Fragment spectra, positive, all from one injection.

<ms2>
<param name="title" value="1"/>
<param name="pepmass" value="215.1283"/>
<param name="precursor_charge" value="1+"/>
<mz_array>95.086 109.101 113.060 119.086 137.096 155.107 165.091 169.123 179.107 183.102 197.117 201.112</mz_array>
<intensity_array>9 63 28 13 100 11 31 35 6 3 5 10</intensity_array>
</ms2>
The ion is C11H19O4+. Estimated probability 1.00. RT 6.6 min.
Peak formulas, by exact mass: m/z 95.086 C7H11+ loss of C4H8O4; m/z 109.101 C8H13+ loss of C3H6O4; m/z 113.060 C6H9O2+ loss of C5H10O2; m/z 119.086 C9H11+ loss of C2H8O4; m/z 137.096 C9H13O+ loss of C2H6O3; m/z 155.107 C9H15O2+ loss of C2H4O2; m/z 165.091 C10H13O2+ loss of CH6O2; m/z 169.123 C10H17O2+ loss of CH2O2; m/z 179.107 C11H15O2+ loss of 2 H2O; m/z 197.117 C11H17O3+ loss of H2O; m/z 201.112 C10H17O4+ loss of CH2

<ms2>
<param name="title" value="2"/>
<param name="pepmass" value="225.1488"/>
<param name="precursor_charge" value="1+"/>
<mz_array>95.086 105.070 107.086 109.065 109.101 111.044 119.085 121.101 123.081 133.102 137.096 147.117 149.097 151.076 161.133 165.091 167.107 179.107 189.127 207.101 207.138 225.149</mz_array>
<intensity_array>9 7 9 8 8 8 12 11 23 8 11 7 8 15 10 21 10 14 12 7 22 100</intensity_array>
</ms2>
Ion C13H21O3+, likely [M+H]+ of C13H20O3; structure open. Estimated probability 0.75. RT 6.1 min.
Peak formulas, by exact mass: m/z 95.086 C7H11+ loss of C6H10O3; m/z 105.070 C8H9+ loss of C5H12O3; m/z 107.086 C8H11+ loss of C5H10O3; m/z 109.065 C7H9O+ loss of C6H12O2; m/z 109.101 C8H13+ loss of C5H8O3; m/z 111.044 C6H7O2+ loss of C7H14O; m/z 119.085 C9H11+ loss of C4H10O3; m/z 121.101 C9H13+ loss of C4H8O3; m/z 123.081 C8H11O+ loss of C5H10O2; m/z 133.102 C10H13+ loss of C3H8O3; m/z 137.096 C9H13O+ loss of C4H8O2; m/z 147.117 C11H15+ loss of C2H6O3; m/z 149.097 C10H13O+ loss of C3H8O2; m/z 151.076 C9H11O2+ loss of C4H10O; m/z 161.133 C12H17+ loss of CH2O2 + H2O; m/z 165.091 C10H13O2+ loss of C3H8O; m/z 167.107 C10H15O2+ loss of C3H6O; m/z 179.107 C11H15O2+ loss of C2H6O; m/z 189.127 C13H17O+ loss of 2 H2O; m/z 207.138 C13H19O2+ loss of H2O; m/z 225.149 C13H21O3+ (precursor)

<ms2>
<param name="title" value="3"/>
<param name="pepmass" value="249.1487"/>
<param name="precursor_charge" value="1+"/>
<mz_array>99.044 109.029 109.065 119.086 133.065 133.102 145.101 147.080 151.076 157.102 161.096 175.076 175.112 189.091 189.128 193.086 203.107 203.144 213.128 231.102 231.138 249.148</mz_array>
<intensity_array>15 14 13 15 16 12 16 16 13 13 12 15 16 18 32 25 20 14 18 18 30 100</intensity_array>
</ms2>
Ion C15H21O3+, likely [M+H]+ of C15H20O3; structure open. Class: Prenol lipids. Estimated probability 0.80. RT 6.6 min.
Peak formulas, by exact mass: m/z 99.044 C5H7O2+ loss of C10H14O; m/z 109.029 C6H5O2+ loss of C9H16O; m/z 109.065 C7H9O+ loss of C8H12O2; m/z 119.086 C9H11+ loss of C6H10O3; m/z 133.065 C9H9O+ loss of C6H12O2; m/z 133.102 C10H13+ loss of C5H8O3; m/z 145.101 C11H13+ loss of C4H8O3; m/z 147.080 C10H11O+ loss of C5H10O2; m/z 151.076 C9H11O2+ loss of C6H10O; m/z 157.102 C12H13+ loss of C3H8O3; m/z 161.096 C11H13O+ loss of C4H8O2; m/z 175.076 C11H11O2+ loss of C4H10O; m/z 175.112 C12H15O+ loss of C3H6O2; m/z 189.091 C12H13O2+ loss of C3H8O; m/z 189.128 C13H17O+ loss of C2H4O2; m/z 193.086 C11H13O3+ loss of C4H8; m/z 203.107 C13H15O2+ loss of C2H6O; m/z 203.144 C14H19O+ loss of CH2O2; m/z 213.128 C15H17O+ loss of 2 H2O; m/z 231.138 C15H19O2+ loss of H2O; m/z 249.148 C15H21O3+ (precursor)

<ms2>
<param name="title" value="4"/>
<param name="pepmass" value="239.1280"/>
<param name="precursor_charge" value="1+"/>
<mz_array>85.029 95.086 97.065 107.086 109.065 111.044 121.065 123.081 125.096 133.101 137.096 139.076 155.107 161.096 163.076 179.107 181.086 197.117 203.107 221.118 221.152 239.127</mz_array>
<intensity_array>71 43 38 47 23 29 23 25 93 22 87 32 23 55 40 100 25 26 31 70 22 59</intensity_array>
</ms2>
Ion C13H19O4+, likely [M+H]+ of C13H18O4; structure open. Estimated probability 0.96. RT 6.3 min.
Peak formulas, by exact mass: m/z 85.029 C4H5O2+ loss of C9H14O2; m/z 95.086 C7H11+ loss of C6H8O4; m/z 97.065 C6H9O+ loss of C7H10O3; m/z 107.086 C8H11+ loss of C5H8O4; m/z 109.065 C7H9O+ loss of C6H10O3; m/z 111.044 C6H7O2+ loss of C7H12O2; m/z 121.065 C8H9O+ loss of C5H10O3; m/z 123.081 C8H11O+ loss of C5H8O3; m/z 125.096 C8H13O+ loss of C5H6O3; m/z 133.101 C10H13+ loss of C3H6O4; m/z 137.096 C9H13O+ loss of C4H6O3; m/z 139.076 C8H11O2+ loss of C5H8O2; m/z 155.107 C9H15O2+ loss of C4H4O2; m/z 161.096 C11H13O+ loss of C2H6O3; m/z 163.076 C10H11O2+ loss of C3H8O2; m/z 179.107 C11H15O2+ loss of C2H4O2; m/z 181.086 C10H13O3+ loss of C3H6O; m/z 197.117 C11H17O3+ loss of C2H2O; m/z 203.107 C13H15O2+ loss of 2 H2O; m/z 221.118 C13H17O3+ loss of H2O; m/z 239.127 C13H19O4+ (precursor)

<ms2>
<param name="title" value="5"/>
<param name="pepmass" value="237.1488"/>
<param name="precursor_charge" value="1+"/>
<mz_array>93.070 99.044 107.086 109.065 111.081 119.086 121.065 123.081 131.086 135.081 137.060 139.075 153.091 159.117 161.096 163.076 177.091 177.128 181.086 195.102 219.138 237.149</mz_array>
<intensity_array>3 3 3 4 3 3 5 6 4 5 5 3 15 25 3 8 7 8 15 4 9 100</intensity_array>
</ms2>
The ion is C14H21O3+. Estimated probability 1.00. RT 6.6 min.
Peak formulas, by exact mass: m/z 93.070 C7H9+ loss of C7H12O3; m/z 99.044 C5H7O2+ loss of C9H14O; m/z 107.086 C8H11+ loss of C6H10O3; m/z 109.065 C7H9O+ loss of C7H12O2; m/z 111.081 C7H11O+ loss of C7H10O2; m/z 119.086 C9H11+ loss of C5H10O3; m/z 121.065 C8H9O+ loss of C6H12O2; m/z 123.081 C8H11O+ loss of C6H10O2; m/z 131.086 C10H11+ loss of C4H10O3; m/z 135.081 C9H11O+ loss of C5H10O2; m/z 137.060 C8H9O2+ loss of C6H12O; m/z 139.075 C8H11O2+ loss of C6H10O; m/z 153.091 C9H13O2+ loss of C5H8O; m/z 159.117 C12H15+ loss of C2H6O3; m/z 161.096 C11H13O+ loss of C3H8O2; m/z 163.076 C10H11O2+ loss of C4H10O; m/z 177.091 C11H13O2+ loss of C3H8O; m/z 177.128 C12H17O+ loss of C2H4O2; m/z 181.086 C10H13O3+ loss of C4H8; m/z 195.102 C11H15O3+ loss of C3H6; m/z 219.138 C14H19O2+ loss of H2O; m/z 237.149 C14H21O3+ (precursor)

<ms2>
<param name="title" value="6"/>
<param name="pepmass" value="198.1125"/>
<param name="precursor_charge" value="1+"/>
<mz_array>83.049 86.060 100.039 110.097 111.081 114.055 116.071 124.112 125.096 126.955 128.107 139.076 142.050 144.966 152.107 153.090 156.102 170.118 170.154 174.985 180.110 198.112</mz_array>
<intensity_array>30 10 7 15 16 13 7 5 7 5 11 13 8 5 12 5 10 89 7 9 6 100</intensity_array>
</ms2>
The ion is C10H16NO3+. Estimated probability 0.96. RT 6.2 min.
Peak formulas, by exact mass: m/z 83.049 C5H7O+ loss of C5H9NO2; m/z 86.060 C4H8NO+ loss of C6H8O2; m/z 100.039 C4H6NO2+ loss of C6H10O; m/z 110.097 C7H12N+ loss of C3H4O3; m/z 111.081 C7H11O+ loss of C3H5NO2; m/z 114.055 C5H8NO2+ loss of C5H8O; m/z 116.071 C5H10NO2+ loss of C5H6O; m/z 124.112 C8H14N+ loss of C2H2O3; m/z 125.096 C8H13O+ loss of C2H3NO2; m/z 128.107 C7H14NO+ loss of C3H2O2; m/z 139.076 C8H11O2+ loss of C2H5NO; m/z 142.050 C6H8NO3+ loss of C4H8; m/z 152.107 C9H14NO+ loss of CH2O2; m/z 153.090 C9H13O2+ loss of CH3NO; m/z 156.102 C8H14NO2+ loss of C2H2O; m/z 170.118 C9H16NO2+ loss of CO; m/z 198.112 C10H16NO3+ (precursor)

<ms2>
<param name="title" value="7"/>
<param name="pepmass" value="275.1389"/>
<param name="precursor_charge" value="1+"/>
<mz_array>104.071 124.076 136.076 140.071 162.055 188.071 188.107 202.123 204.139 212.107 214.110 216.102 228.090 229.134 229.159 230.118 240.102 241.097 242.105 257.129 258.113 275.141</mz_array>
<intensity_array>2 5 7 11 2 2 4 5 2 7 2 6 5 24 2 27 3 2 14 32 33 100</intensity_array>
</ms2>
Ion C15H19N2O3+, likely [M+H]+ of C15H18N2O3; structure open. Estimated probability 0.83. RT 6.4 min.
Peak formulas, by exact mass: m/z 104.071 C4H10NO2+ loss of C11H9NO; m/z 124.076 C7H10NO+ loss of C8H9NO2; m/z 136.076 C8H10NO+ loss of C7H9NO2; m/z 140.071 C7H10NO2+ loss of C8H9NO; m/z 162.055 C9H8NO2+ loss of C6H11NO; m/z 188.071 C11H10NO2+ loss of C4H9NO; m/z 188.107 C12H14NO+ loss of C3H5NO2; m/z 202.123 C13H16NO+ loss of C2H3NO2; m/z 204.139 C13H18NO+ loss of C2HNO2; m/z 212.107 C14H14NO+ loss of CH5NO2; m/z 216.102 C13H14NO2+ loss of C2H5NO; m/z 228.090 C13H12N2O2+•; m/z 229.134 C14H17N2O+ loss of CH2O2; m/z 230.118 C14H16NO2+ loss of CH3NO; m/z 240.102 C15H14NO2+ loss of H2O + NH3; m/z 241.097 C14H13N2O2+ loss of CH6O; m/z 242.105 C14H14N2O2+•; m/z 257.129 C15H17N2O2+ loss of H2O; m/z 258.113 C15H16NO3+ loss of NH3; m/z 275.141 C15H19N2O3+ (precursor)

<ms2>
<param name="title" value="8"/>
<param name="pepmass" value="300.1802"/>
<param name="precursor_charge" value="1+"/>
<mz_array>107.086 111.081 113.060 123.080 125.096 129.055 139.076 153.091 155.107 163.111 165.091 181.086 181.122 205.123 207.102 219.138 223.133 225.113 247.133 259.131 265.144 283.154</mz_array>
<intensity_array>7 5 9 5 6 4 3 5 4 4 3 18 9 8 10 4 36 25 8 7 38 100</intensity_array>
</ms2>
Ion C15H26NO5+, likely [M+NH4]+ of C15H22O5; structure open. Estimated probability 0.99. RT 6.6 min.
Peak formulas, by exact mass: m/z 107.086 C8H11+ loss of C7H15NO5; m/z 111.081 C7H11O+ loss of C8H15NO4; m/z 113.060 C6H9O2+ loss of C9H17NO3; m/z 123.080 C8H11O+ loss of C7H15NO4; m/z 125.096 C8H13O+ loss of C7H13NO4; m/z 153.091 C9H13O2+ loss of C6H13NO3; m/z 155.107 C9H15O2+ loss of C6H11NO3; m/z 163.111 C11H15O+ loss of C4H11NO4; m/z 181.086 C10H13O3+ loss of C5H13NO2; m/z 181.122 C11H17O2+ loss of C4H9NO3; m/z 205.123 C13H17O2+ loss of C2H9NO3; m/z 207.102 C12H15O3+ loss of C3H11NO2; m/z 223.133 C13H19O3+ loss of C2H7NO2; m/z 225.113 C12H17O4+ loss of C3H9NO; m/z 247.133 C15H19O3+ loss of 2 H2O + NH3; m/z 265.144 C15H21O4+ loss of H2O + NH3; m/z 283.154 C15H23O5+ loss of NH3

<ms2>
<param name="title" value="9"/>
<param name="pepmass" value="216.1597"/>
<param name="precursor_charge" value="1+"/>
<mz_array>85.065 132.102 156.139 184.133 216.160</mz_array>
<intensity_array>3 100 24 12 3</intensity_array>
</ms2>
Ion C11H22NO3+, likely [M+H]+ of C11H21NO3; structure open. Class: Carboxylic acids and derivatives. Estimated probability 0.99. RT 6.4 min.
Peak formulas, by exact mass: m/z 132.102 C6H14NO2+ loss of C5H8O; m/z 156.139 C9H18NO+ loss of C2H4O2; m/z 184.133 C10H18NO2+ loss of CH4O; m/z 216.160 C11H22NO3+ (precursor)

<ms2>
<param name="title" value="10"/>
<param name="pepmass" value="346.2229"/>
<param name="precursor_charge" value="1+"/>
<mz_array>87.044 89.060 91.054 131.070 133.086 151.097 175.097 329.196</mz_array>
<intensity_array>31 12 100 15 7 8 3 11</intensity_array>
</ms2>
The ion is C17H32NO6+. Estimated probability 0.95. RT 6.3 min.
Peak formulas, by exact mass: m/z 87.044 C4H7O2+; m/z 89.060 C4H9O2+; m/z 91.054 C7H7+; m/z 131.070 C6H11O3+; m/z 133.086 C6H13O3+; m/z 151.097 C6H15O4+ loss of C11H17NO2; m/z 329.196 C17H29O6+ loss of NH3

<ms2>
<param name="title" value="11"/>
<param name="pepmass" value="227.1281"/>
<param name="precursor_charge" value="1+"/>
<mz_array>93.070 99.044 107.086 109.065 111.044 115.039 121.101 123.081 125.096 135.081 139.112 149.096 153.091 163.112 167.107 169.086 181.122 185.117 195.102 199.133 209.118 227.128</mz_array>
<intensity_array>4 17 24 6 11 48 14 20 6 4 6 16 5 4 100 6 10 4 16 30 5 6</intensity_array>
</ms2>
The ion is C12H19O4+. Estimated probability 1.00. RT 6.6 min.
Peak formulas, by exact mass: m/z 93.070 C7H9+ loss of C5H10O4; m/z 99.044 C5H7O2+ loss of C7H12O2; m/z 107.086 C8H11+ loss of C4H8O4; m/z 109.065 C7H9O+ loss of C5H10O3; m/z 111.044 C6H7O2+ loss of C6H12O2; m/z 115.039 C5H7O3+ loss of C7H12O; m/z 121.101 C9H13+ loss of C3H6O4; m/z 123.081 C8H11O+ loss of C4H8O3; m/z 125.096 C8H13O+ loss of C4H6O3; m/z 135.081 C9H11O+ loss of C3H8O3; m/z 139.112 C9H15O+ loss of C3H4O3; m/z 149.096 C10H13O+ loss of C2H6O3; m/z 153.091 C9H13O2+ loss of C3H6O2; m/z 167.107 C10H15O2+ loss of C2H4O2; m/z 169.086 C9H13O3+ loss of C3H6O; m/z 181.122 C11H17O2+ loss of CH2O2; m/z 195.102 C11H15O3+ loss of CH4O; m/z 199.133 C11H19O3+ loss of CO; m/z 209.118 C12H17O3+ loss of H2O; m/z 227.128 C12H19O4+ (precursor)

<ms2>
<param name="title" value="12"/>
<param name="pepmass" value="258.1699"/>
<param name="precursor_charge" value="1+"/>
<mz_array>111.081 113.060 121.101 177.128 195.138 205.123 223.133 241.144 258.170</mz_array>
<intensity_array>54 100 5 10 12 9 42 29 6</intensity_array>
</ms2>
The ion is C13H24NO4+. Class: Lactones. Estimated probability 1.00. RT 6.4 min.
Peak formulas, by exact mass: m/z 111.081 C7H11O+ loss of C6H13NO3; m/z 113.060 C6H9O2+ loss of C7H15NO2; m/z 121.101 C9H13+ loss of C4H11NO4; m/z 177.128 C12H17O+ loss of CH7NO3; m/z 195.138 C12H19O2+ loss of CH5NO2; m/z 205.123 C13H17O2+ loss of 2 H2O + NH3; m/z 223.133 C13H19O3+ loss of H2O + NH3; m/z 241.144 C13H21O4+ loss of NH3; m/z 258.170 C13H24NO4+ (precursor)

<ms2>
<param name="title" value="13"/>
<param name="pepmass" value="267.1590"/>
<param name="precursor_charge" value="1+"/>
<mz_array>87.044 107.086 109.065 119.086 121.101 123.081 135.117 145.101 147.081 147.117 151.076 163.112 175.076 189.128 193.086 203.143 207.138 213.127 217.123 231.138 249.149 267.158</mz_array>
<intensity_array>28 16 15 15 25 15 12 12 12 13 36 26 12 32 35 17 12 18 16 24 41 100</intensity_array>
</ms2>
The ion is C15H23O4+. Estimated probability 1.00. RT 6.4 min.
Peak formulas, by exact mass: m/z 87.044 C4H7O2+ loss of C11H16O2; m/z 107.086 C8H11+ loss of C7H12O4; m/z 109.065 C7H9O+ loss of C8H14O3; m/z 119.086 C9H11+ loss of C6H12O4; m/z 121.101 C9H13+ loss of C6H10O4; m/z 123.081 C8H11O+ loss of C7H12O3; m/z 135.117 C10H15+ loss of C5H8O4; m/z 145.101 C11H13+ loss of C4H10O4; m/z 147.081 C10H11O+ loss of C5H12O3; m/z 147.117 C11H15+ loss of C4H8O4; m/z 151.076 C9H11O2+ loss of C6H12O2; m/z 163.112 C11H15O+ loss of C4H8O3; m/z 189.128 C13H17O+ loss of C2H6O3; m/z 193.086 C11H13O3+ loss of C4H10O; m/z 203.143 C14H19O+ loss of CH2O2 + H2O; m/z 207.138 C13H19O2+ loss of C2H4O2; m/z 213.127 C15H17O+ loss of 3 H2O; m/z 217.123 C14H17O2+ loss of CH6O2; m/z 231.138 C15H19O2+ loss of 2 H2O; m/z 249.149 C15H21O3+ loss of H2O; m/z 267.158 C15H23O4+ (precursor)

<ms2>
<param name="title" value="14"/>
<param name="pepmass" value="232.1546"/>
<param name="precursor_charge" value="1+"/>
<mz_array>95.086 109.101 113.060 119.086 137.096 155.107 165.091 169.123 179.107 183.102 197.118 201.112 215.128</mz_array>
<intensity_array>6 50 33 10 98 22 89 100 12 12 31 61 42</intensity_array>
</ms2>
The ion is C11H22NO4+. Estimated probability 1.00. RT 6.6 min.
Peak formulas, by exact mass: m/z 95.086 C7H11+ loss of C4H11NO4; m/z 109.101 C8H13+ loss of C3H9NO4; m/z 113.060 C6H9O2+ loss of C5H13NO2; m/z 119.086 C9H11+ loss of C2H11NO4; m/z 137.096 C9H13O+ loss of C2H9NO3; m/z 155.107 C9H15O2+ loss of C2H7NO2; m/z 165.091 C10H13O2+ loss of CH9NO2; m/z 169.123 C10H17O2+ loss of CH5NO2; m/z 179.107 C11H15O2+ loss of 2 H2O + NH3; m/z 183.102 C10H15O3+ loss of CH7NO; m/z 197.118 C11H17O3+ loss of H2O + NH3; m/z 201.112 C10H17O4+ loss of CH5N; m/z 215.128 C11H19O4+ loss of NH3

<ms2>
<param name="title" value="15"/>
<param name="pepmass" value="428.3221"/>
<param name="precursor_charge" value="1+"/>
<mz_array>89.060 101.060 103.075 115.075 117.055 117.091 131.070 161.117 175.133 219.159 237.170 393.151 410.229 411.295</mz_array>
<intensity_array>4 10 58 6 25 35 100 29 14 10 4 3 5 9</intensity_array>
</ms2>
Ion C20H46NO8+, likely [M+NH4]+ of C20H42O8; structure open. Class: Glycerolipids. Estimated probability 0.94. RT 6.4 min.
Peak formulas, by exact mass: m/z 101.060 C5H9O2+; m/z 103.075 C5H11O2+; m/z 115.075 C6H11O2+; m/z 117.055 C5H9O3+; m/z 117.091 C6H13O2+; m/z 131.070 C6H11O3+; m/z 161.117 C8H17O3+; m/z 175.133 C9H19O3+; m/z 219.159 C11H23O4+; m/z 237.170 C11H25O5+ loss of C9H21NO3; m/z 411.295 C20H43O8+ loss of NH3

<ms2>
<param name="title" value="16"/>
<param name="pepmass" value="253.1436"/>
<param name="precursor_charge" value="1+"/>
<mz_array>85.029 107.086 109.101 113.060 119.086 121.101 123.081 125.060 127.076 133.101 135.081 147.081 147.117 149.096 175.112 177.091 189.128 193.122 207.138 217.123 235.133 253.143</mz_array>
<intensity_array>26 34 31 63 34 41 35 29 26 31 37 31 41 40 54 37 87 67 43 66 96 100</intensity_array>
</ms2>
Ion C14H21O4+, likely [M+H]+ of C14H20O4; structure open. Estimated probability 0.84. RT 6.4 min.
Candidates for C14H20O4 [M+H]+, with the chance of each: CC1=COC2OC3(C)CCC4CCCC1C42OO3, p=0.09; CC1CCC2CC(=O)OC3OC4(C)CCC1C23O4, p=0.08; other, p=0.83
Peak formulas, by exact mass: m/z 85.029 C4H5O2+ loss of C10H16O2; m/z 107.086 C8H11+ loss of C6H10O4; m/z 109.101 C8H13+ loss of C6H8O4; m/z 113.060 C6H9O2+ loss of C8H12O2; m/z 119.086 C9H11+ loss of C5H10O4; m/z 121.101 C9H13+ loss of C5H8O4; m/z 123.081 C8H11O+ loss of C6H10O3; m/z 125.060 C7H9O2+ loss of C7H12O2; m/z 127.076 C7H11O2+ loss of C7H10O2; m/z 133.101 C10H13+ loss of C4H8O4; m/z 135.081 C9H11O+ loss of C5H10O3; m/z 147.081 C10H11O+ loss of C4H10O3; m/z 147.117 C11H15+ loss of C3H6O4; m/z 149.096 C10H13O+ loss of C4H8O3; m/z 175.112 C12H15O+ loss of C2H6O3; m/z 177.091 C11H13O2+ loss of C3H8O2; m/z 189.128 C13H17O+ loss of CH2O2 + H2O; m/z 193.122 C12H17O2+ loss of C2H4O2; m/z 207.138 C13H19O2+ loss of CH2O2; m/z 217.123 C14H17O2+ loss of 2 H2O; m/z 235.133 C14H19O3+ loss of H2O; m/z 253.143 C14H21O4+ (precursor)

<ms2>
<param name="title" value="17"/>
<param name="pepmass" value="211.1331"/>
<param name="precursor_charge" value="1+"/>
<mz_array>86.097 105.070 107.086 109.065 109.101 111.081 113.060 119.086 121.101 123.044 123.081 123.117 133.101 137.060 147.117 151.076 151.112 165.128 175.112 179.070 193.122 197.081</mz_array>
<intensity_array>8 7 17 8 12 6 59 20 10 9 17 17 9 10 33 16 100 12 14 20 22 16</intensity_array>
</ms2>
Ion C12H19O3+, likely [M+H]+ of C12H18O3; structure open. Estimated probability 0.84. RT 6.3 min.
Peak formulas, by exact mass: m/z 105.070 C8H9+ loss of C4H10O3; m/z 107.086 C8H11+ loss of C4H8O3; m/z 109.065 C7H9O+ loss of C5H10O2; m/z 109.101 C8H13+ loss of C4H6O3; m/z 111.081 C7H11O+ loss of C5H8O2; m/z 113.060 C6H9O2+ loss of C6H10O; m/z 119.086 C9H11+ loss of C3H8O3; m/z 121.101 C9H13+ loss of C3H6O3; m/z 123.044 C7H7O2+ loss of C5H12O; m/z 123.081 C8H11O+ loss of C4H8O2; m/z 123.117 C9H15+ loss of C3H4O3; m/z 133.101 C10H13+ loss of C2H6O3; m/z 137.060 C8H9O2+ loss of C4H10O; m/z 147.117 C11H15+ loss of CH2O2 + H2O; m/z 151.076 C9H11O2+ loss of C3H8O; m/z 151.112 C10H15O+ loss of C2H4O2; m/z 165.128 C11H17O+ loss of CH2O2; m/z 175.112 C12H15O+ loss of 2 H2O; m/z 193.122 C12H17O2+ loss of H2O

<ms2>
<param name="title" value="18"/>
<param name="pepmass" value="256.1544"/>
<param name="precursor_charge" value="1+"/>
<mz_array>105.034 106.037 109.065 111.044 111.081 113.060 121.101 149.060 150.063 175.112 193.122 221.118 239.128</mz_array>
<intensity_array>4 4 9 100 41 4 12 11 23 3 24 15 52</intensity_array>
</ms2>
Ion C13H22NO4+, likely [M+NH4]+ of C13H18O4; structure open. Estimated probability 0.98. RT 6.0 min.
Peak formulas, by exact mass: m/z 109.065 C7H9O+ loss of C6H13NO3; m/z 111.044 C6H7O2+ loss of C7H15NO2; m/z 111.081 C7H11O+ loss of C6H11NO3; m/z 121.101 C9H13+ loss of C4H9NO4; m/z 193.122 C12H17O2+ loss of CH5NO2; m/z 221.118 C13H17O3+ loss of H2O + NH3; m/z 239.128 C13H19O4+ loss of NH3

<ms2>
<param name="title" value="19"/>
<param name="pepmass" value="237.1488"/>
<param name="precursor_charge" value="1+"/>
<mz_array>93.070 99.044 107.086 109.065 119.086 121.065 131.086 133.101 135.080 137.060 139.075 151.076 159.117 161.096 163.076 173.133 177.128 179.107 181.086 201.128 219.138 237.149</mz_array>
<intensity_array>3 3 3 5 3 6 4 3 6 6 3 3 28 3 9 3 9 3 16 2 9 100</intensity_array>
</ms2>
Ion C14H21O3+, likely [M+H]+ of C14H20O3; structure open. Estimated probability 0.90. RT 6.1 min.
Peak formulas, by exact mass: m/z 93.070 C7H9+ loss of C7H12O3; m/z 99.044 C5H7O2+ loss of C9H14O; m/z 107.086 C8H11+ loss of C6H10O3; m/z 109.065 C7H9O+ loss of C7H12O2; m/z 119.086 C9H11+ loss of C5H10O3; m/z 121.065 C8H9O+ loss of C6H12O2; m/z 131.086 C10H11+ loss of C4H10O3; m/z 133.101 C10H13+ loss of C4H8O3; m/z 135.080 C9H11O+ loss of C5H10O2; m/z 137.060 C8H9O2+ loss of C6H12O; m/z 139.075 C8H11O2+ loss of C6H10O; m/z 151.076 C9H11O2+ loss of C5H10O; m/z 159.117 C12H15+ loss of C2H6O3; m/z 161.096 C11H13O+ loss of C3H8O2; m/z 163.076 C10H11O2+ loss of C4H10O; m/z 173.133 C13H17+ loss of CH2O2 + H2O; m/z 177.128 C12H17O+ loss of C2H4O2; m/z 179.107 C11H15O2+ loss of C3H6O; m/z 181.086 C10H13O3+ loss of C4H8; m/z 201.128 C14H17O+ loss of 2 H2O; m/z 219.138 C14H19O2+ loss of H2O; m/z 237.149 C14H21O3+ (precursor)

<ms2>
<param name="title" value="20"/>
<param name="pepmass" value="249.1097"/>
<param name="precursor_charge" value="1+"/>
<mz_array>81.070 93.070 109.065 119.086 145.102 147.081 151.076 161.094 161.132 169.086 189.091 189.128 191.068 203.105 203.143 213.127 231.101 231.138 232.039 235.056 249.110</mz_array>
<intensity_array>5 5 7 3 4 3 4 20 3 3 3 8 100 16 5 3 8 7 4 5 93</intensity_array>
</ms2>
Ion C12H18NaO4+, likely [M+Na]+ of C12H18O4; structure open. Estimated probability 0.95. RT 6.5 min.
Peak formulas, by exact mass: m/z 81.070 C6H9+ loss of C6H9NaO4; m/z 93.070 C7H9+ loss of C5H9NaO4; m/z 109.065 C7H9O+ loss of C5H9NaO3; m/z 161.094 C9H14NaO+ loss of C3H4O3; m/z 191.068 C9H12NaO3+ loss of C3H6O; m/z 203.105 C11H16NaO2+ loss of CH2O2; m/z 249.110 C12H18NaO4+ (precursor)

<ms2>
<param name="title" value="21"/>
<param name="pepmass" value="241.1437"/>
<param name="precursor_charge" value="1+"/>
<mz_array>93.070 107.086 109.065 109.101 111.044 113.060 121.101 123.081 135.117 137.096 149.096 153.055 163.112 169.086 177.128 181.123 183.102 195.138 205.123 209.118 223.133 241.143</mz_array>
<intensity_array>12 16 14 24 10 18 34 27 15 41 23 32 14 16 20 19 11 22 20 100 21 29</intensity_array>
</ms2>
The ion is C13H21O4+. Estimated probability 1.00. RT 6.6 min.
Peak formulas, by exact mass: m/z 93.070 C7H9+ loss of C6H12O4; m/z 107.086 C8H11+ loss of C5H10O4; m/z 109.065 C7H9O+ loss of C6H12O3; m/z 109.101 C8H13+ loss of C5H8O4; m/z 111.044 C6H7O2+ loss of C7H14O2; m/z 113.060 C6H9O2+ loss of C7H12O2; m/z 121.101 C9H13+ loss of C4H8O4; m/z 123.081 C8H11O+ loss of C5H10O3; m/z 135.117 C10H15+ loss of C3H6O4; m/z 137.096 C9H13O+ loss of C4H8O3; m/z 149.096 C10H13O+ loss of C3H8O3; m/z 153.055 C8H9O3+ loss of C5H12O; m/z 163.112 C11H15O+ loss of C2H6O3; m/z 169.086 C9H13O3+ loss of C4H8O; m/z 177.128 C12H17O+ loss of CH2O2 + H2O; m/z 181.123 C11H17O2+ loss of C2H4O2; m/z 183.102 C10H15O3+ loss of C3H6O; m/z 195.138 C12H19O2+ loss of CH2O2; m/z 205.123 C13H17O2+ loss of 2 H2O; m/z 209.118 C12H17O3+ loss of CH4O; m/z 223.133 C13H19O3+ loss of H2O; m/z 241.143 C13H21O4+ (precursor)

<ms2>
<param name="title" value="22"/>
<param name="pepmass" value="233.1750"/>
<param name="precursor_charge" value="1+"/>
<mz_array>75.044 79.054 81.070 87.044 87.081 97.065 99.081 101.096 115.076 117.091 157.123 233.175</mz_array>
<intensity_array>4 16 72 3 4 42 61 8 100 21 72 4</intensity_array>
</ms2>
The ion is C12H25O4+. Estimated probability 0.99. RT 6.3 min.
Peak formulas, by exact mass: m/z 75.044 C3H7O2+ loss of C9H18O2; m/z 79.054 C6H7+ loss of C6H18O4; m/z 81.070 C6H9+ loss of C6H16O4; m/z 87.081 C5H11O+ loss of C7H14O3; m/z 97.065 C6H9O+ loss of C6H16O3; m/z 99.081 C6H11O+ loss of C6H14O3; m/z 101.096 C6H13O+ loss of C6H12O3; m/z 115.076 C6H11O2+ loss of C6H14O2; m/z 117.091 C6H13O2+ loss of C6H12O2; m/z 157.123 C9H17O2+ loss of C3H8O2; m/z 233.175 C12H25O4+ (precursor)

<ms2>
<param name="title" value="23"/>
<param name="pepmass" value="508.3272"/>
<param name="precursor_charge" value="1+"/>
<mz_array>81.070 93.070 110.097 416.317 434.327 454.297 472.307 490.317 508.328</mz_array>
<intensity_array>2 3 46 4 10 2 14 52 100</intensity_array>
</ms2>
The ion is C28H46NO7+. Estimated probability 1.00. RT 6.3 min.
Peak formulas, by exact mass: m/z 93.070 C7H9+; m/z 110.097 C7H12N+; m/z 416.317 C26H42NO3+ loss of C2H4O4; m/z 434.327 C26H44NO4+ loss of C2H2O3; m/z 472.307 C28H42NO5+ loss of 2 H2O; m/z 490.317 C28H44NO6+ loss of H2O; m/z 508.328 C28H46NO7+ (precursor)

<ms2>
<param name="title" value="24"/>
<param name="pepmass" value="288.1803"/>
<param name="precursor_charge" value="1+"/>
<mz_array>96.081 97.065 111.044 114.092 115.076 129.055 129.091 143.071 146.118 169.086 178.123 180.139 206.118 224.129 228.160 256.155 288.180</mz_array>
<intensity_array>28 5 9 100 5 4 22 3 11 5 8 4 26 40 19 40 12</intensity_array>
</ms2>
Ion C14H26NO5+, likely [M+H]+ of C14H25NO5; structure open. Class: Fatty Acyls. Estimated probability 1.00. RT 6.1 min.
Candidates for C14H25NO5 [M+H]+, with the chance of each: COC(=O)CCCCCNC(=O)CCCCCC(=O)O (in silico), p=0.10; COC(=O)CCCCCNC(=O)CCCCC(=O)OC (in silico), p=0.05; other, p=0.85
Peak formulas, by exact mass: m/z 96.081 C6H10N+ loss of C8H16O5; m/z 97.065 C6H9O+ loss of C8H17NO4; m/z 111.044 C6H7O2+ loss of C8H19NO3; m/z 114.092 C6H12NO+ loss of C8H14O4; m/z 115.076 C6H11O2+ loss of C8H15NO3; m/z 129.055 C6H9O3+ loss of C8H17NO2; m/z 129.091 C7H13O2+ loss of C7H13NO3; m/z 146.118 C7H16NO2+ loss of C7H10O3; m/z 169.086 C9H13O3+ loss of C5H13NO2; m/z 178.123 C11H16NO+ loss of C3H10O4; m/z 180.139 C11H18NO+ loss of C3H8O4; m/z 206.118 C12H16NO2+ loss of C2H10O3; m/z 224.129 C12H18NO3+ loss of C2H8O2; m/z 228.160 C12H22NO3+ loss of C2H4O2; m/z 256.155 C13H22NO4+ loss of CH4O; m/z 288.180 C14H26NO5+ (precursor)

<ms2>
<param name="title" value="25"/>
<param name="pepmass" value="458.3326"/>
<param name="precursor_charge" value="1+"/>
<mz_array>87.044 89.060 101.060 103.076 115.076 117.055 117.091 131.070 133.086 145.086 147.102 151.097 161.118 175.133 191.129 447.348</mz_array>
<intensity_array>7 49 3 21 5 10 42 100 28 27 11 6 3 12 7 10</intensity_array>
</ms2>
Ion C21H48NO9+, likely [M+NH4]+ of C21H44O9; structure open. Class: Organooxygen compounds. Estimated probability 0.99. RT 6.0 min.
Peak formulas, by exact mass: m/z 87.044 C4H7O2+; m/z 89.060 C4H9O2+; m/z 103.076 C5H11O2+; m/z 115.076 C6H11O2+; m/z 117.055 C5H9O3+; m/z 117.091 C6H13O2+; m/z 131.070 C6H11O3+; m/z 133.086 C6H13O3+; m/z 145.086 C7H13O3+; m/z 147.102 C7H15O3+; m/z 151.097 C6H15O4+; m/z 175.133 C9H19O3+; m/z 191.129 C9H19O4+

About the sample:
Organism: Pseudo-nitzschia multiseries
Instrument: Q-Exactive
Sample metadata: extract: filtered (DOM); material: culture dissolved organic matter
Title: Pseudonitzschia Metabolomes
